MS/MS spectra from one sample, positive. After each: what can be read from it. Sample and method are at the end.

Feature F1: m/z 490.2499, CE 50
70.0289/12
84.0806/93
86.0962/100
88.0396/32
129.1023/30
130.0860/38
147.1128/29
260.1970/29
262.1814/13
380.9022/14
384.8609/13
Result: Likely formula C20H35N5O9 ([M+H]+, ion C20H36N5O9+). Class: Polypeptides. Retention 12.2 min.
Peak assignments: 260.1970 C12H26N3O3+; 147.1128 C6H15N2O2+; 130.0860 C6H12NO2+; 129.1023 C6H13N2O+; 88.0396 C3H6NO2+; 86.0962 C5H12N+; 84.0806 C5H10N+; 70.0289 C3H4NO+
Possible structures for C20H35N5O9 [M+H]+ (probability): CC(C)CC(NC(=O)C(CC(=O)O)NC(=O)C(N)CC(=O)O)C(=O)NC(CCCCN)C(=O)O (in silico), p=0.06; CCC(C)C(NC(=O)C(CC(=O)O)NC(=O)C(N)CC(=O)O)C(=O)NC(CCCCN)C(=O)O (in silico), p=0.04; none of these, p=0.90

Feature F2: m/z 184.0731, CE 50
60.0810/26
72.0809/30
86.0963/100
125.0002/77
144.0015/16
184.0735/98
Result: [M]+ of C5H15NO4P: Phosphocholine, C[N+](C)(C)CCOP(=O)([O-])O. Retention 12.3 min.
Peak assignments: 184.0735 C5H15NO4P+ (precursor); 125.0002 C2H6O4P+ loss of C3H9N; 86.0963 C5H12N+ loss of H3PO4; 72.0809 C4H10N+; 60.0810 C3H10N+ protonated trimethylamine
Possible structures for C5H14NO4P [M]+ (probability): Phosphocholine, C[N+](C)(C)CCOP(=O)([O-])O, p=0.95; none of these, p=0.05

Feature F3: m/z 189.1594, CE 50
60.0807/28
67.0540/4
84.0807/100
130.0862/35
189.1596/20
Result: The ion is C9H21N2O2+. Class: Carboxylic acids and derivatives. Retention 12.2 min.
Peak assignments: 189.1596 C9H21N2O2+ (precursor); 130.0862 C6H12NO2+ loss of C3H9N; 84.0807 C5H10N+; 60.0807 C3H10N+

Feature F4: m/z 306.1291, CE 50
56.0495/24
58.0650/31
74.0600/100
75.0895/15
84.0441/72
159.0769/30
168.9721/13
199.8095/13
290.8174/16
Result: Likely formula C11H19N3O7 ([M+H]+, ion C11H20N3O7+). Retention 12.3 min.
Peak assignments: 159.0769 C6H11N2O3+; 84.0441 C4H6NO+; 74.0600 C3H8NO+; 58.0650 C3H8N+; 56.0495 C3H6N+

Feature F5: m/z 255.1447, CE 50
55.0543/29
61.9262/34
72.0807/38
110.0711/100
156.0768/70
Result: Likely formula C11H18N4O3 ([M+H]+, ion C11H19N4O3+). Class: Carboxylic acids and derivatives. Retention 11.6 min.
Peak assignments: 156.0768 C6H10N3O2+ loss of C5H9NO; 110.0711 C5H8N3+; 72.0807 C4H10N+; 55.0543 C4H7+
Possible structures for C11H18N4O3 [M+H]+ (probability): valylhistidine, CC(C)C(N)C(=O)NC(Cc1cnc[nH]1)C(=O)O, p=0.37; histidyl-dl-valine, CC(C)C(NC(=O)C(N)Cc1cnc[nH]1)C(=O)O, p=0.05; none of these, p=0.58

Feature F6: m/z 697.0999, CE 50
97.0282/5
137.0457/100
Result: The ion is C20H27N8O16P2+. Class: Purine nucleotides. Retention 11.9 min.
Peak assignments: 137.0457 C5H5N4O+; 97.0282 C5H5O2+
Possible structures for C10H13N4O8P [2M+H]+ (probability): Inosine-5'-monophosphate, O=c1nc[nH]c2c1ncn2C1OC(COP(=O)(O)O)C(O)C1O, p=0.30; none of these, p=0.70

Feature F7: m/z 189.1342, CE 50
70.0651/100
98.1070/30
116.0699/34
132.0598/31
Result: Likely formula C7H16N4O2 ([M+H]+, ion C7H17N4O2+). Class: Carboxylic acids and derivatives. Retention 11.8 min.
Peak assignments: 116.0699 C5H10NO2+ loss of C2H7N3; 70.0651 C4H8N+
Possible structures for C7H16N4O2 [M+H]+ (probability): Targinine, CNC(=N)NCCCC(N)C(=O)O, p=0.37; none of these, p=0.63

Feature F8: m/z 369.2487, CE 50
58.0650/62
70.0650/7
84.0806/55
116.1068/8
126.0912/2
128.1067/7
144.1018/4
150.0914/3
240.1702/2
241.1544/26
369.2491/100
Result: Ion formula probably C18H33N4O4+. Retention 11.7 min.
Peak assignments: 369.2491 C18H33N4O4+ (precursor); 241.1544 C12H21N2O3+; 150.0914 C9H12NO+; 144.1018 C7H14NO2+; 128.1067 C7H14NO+; 116.1068 C6H14NO+; 84.0806 C5H10N+; 70.0650 C4H8N+; 58.0650 C3H8N+

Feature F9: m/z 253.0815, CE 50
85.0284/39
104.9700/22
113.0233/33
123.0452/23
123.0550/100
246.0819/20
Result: The ion is C11H13N2O5+. Retention 12.4 min.
Peak assignments: 123.0550 C6H7N2O+; 113.0233 C5H5O3+; 85.0284 C4H5O2+

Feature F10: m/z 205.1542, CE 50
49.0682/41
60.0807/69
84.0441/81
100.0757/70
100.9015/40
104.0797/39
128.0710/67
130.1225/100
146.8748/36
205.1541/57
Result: The ion is C9H21N2O3+. Retention 12.4 min.
Peak assignments: 205.1541 C9H21N2O3+ (precursor); 130.1225 C7H16NO+ loss of C2H5NO2; 128.0710 C6H10NO2+ loss of C3H11NO; 100.0757 C5H10NO+; 84.0441 C4H6NO+; 60.0807 C3H10N+

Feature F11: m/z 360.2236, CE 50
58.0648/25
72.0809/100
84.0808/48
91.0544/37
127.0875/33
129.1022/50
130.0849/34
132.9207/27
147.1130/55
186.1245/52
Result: Likely formula C15H29N5O5 ([M+H]+, ion C15H30N5O5+). Class: Polypeptides. Retention 12.4 min.
Peak assignments: 147.1130 C6H15N2O2+; 129.1022 C6H13N2O+; 91.0544 C7H7+; 84.0808 C5H10N+; 72.0809 C4H10N+; 58.0648 C3H8N+
Possible structures for C15H29N5O5 [M+H]+ (probability): Asn-Val-Lys, CC(C)C(NC(=O)C(N)CC(N)=O)C(=O)NC(CCCCN)C(=O)O, p=0.52; none of these, p=0.48

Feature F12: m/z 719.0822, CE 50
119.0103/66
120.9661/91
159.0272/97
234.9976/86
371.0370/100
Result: The ion is C20H26N8NaO16P2+. Class: Purine nucleotides. Retention 11.9 min.
Peak assignments: 159.0272 C5H4N4NaO+; 119.0103 C5H4NaO2+

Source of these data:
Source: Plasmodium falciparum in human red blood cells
MS platform: Thermo Orbitrap Exploris 240
Time: 8 h
Health: infected
Strain: PfD7-GFP
Material: red blood cells
Treatment: vehicle (DMSO)
This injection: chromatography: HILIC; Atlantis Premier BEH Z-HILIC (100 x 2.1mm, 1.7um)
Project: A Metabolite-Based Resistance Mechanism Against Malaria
